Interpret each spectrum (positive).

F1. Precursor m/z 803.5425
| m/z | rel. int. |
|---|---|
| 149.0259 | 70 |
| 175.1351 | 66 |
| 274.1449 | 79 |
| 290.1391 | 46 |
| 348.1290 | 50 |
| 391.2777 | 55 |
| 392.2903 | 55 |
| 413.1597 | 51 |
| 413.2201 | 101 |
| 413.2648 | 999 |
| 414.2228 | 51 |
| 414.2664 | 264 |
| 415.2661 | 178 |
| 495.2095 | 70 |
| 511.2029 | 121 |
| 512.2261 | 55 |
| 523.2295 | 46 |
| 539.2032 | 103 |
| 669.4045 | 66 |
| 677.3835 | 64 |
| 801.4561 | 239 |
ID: Assigned ions: 523.2295 C28H36NaO8+, 413.2648 C24H38NaO4+, 413.1597 C23H25O7+. Composition C48H76NaO8+; not identified further. Elutes at 9.3 min.

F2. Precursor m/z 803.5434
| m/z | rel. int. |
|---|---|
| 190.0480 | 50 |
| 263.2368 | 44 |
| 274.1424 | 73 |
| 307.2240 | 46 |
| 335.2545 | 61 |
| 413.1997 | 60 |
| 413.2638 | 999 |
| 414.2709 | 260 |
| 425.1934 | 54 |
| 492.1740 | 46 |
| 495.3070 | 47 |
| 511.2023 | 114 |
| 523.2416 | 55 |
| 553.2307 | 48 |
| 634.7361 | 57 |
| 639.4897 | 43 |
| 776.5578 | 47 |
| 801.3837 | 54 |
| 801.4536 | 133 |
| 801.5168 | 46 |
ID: Main product ions: 413.2638 C24H38NaO4+, 335.2545 C19H36NaO3+. Composition C48H76NaO8+; not identified further. Elutes at 9.3 min.

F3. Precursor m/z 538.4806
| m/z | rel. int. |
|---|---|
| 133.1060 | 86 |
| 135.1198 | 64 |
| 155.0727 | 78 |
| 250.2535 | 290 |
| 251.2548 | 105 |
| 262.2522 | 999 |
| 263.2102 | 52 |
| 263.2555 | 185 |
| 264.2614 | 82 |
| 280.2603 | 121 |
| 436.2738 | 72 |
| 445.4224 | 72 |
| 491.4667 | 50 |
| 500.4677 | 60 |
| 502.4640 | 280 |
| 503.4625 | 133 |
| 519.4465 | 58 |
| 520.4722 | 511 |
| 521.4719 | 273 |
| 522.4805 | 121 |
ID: Main product ions: 520.4722 C33H62NO3+, 445.4224 C27H57O4+, 262.2522 C18H32N+. Composition C33H64NO4+; not identified further. Elutes at 10.1 min.

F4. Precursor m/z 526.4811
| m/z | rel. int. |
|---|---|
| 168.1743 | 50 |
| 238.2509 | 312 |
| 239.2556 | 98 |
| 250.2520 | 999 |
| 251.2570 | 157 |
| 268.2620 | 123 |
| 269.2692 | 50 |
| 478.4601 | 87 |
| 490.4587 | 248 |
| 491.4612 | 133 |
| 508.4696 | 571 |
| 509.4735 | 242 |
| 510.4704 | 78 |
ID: Fragment formulas: 508.4696 C32H62NO3+, 490.4587 C32H60NO2+, 250.2520 C17H32N+, 238.2509 C16H32N+. Composition C32H64NO4+; not identified further. Elutes at 10.2 min.

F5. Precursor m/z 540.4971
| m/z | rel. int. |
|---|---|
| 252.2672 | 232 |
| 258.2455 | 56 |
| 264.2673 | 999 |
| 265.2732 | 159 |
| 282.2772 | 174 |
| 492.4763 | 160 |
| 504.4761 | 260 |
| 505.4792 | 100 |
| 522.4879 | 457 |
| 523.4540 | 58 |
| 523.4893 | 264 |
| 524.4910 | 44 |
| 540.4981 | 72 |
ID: Peaks explained: 522.4879 C33H64NO3+, 504.4761 C33H62NO2+, 492.4763 C32H62NO2+, 282.2772 C18H36NO+, 264.2673 C18H34N+, 252.2672 C17H34N+. Composition C33H66NO4+; not identified further. Elutes at 10.6 min.

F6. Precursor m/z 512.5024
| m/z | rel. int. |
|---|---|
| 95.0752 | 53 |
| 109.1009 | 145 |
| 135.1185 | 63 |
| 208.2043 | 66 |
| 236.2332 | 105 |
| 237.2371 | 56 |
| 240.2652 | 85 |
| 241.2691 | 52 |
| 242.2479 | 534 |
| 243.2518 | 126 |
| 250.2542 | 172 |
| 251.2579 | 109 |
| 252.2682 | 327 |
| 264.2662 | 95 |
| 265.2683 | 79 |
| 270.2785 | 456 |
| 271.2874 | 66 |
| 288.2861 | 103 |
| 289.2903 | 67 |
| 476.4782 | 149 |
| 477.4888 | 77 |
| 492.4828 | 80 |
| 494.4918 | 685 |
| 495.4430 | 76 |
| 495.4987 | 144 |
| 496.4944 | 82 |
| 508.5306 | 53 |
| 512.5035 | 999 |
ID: Peaks explained: 494.4918 C32H64NO2+, 242.2479 C15H32NO+. C32H66NO3+; most likely C32H65NO3 as [M+H]+. No structure assigned. Elutes at 10.8 min.

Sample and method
Sample origin: Alcyonacea (coral)
Mass spectrometer: maXis 4G
Preparation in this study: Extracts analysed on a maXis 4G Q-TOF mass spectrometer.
Material: coral extract
Method: maXis 4G, LC-MS/MS
Title: SIO coral
Keywords: coral
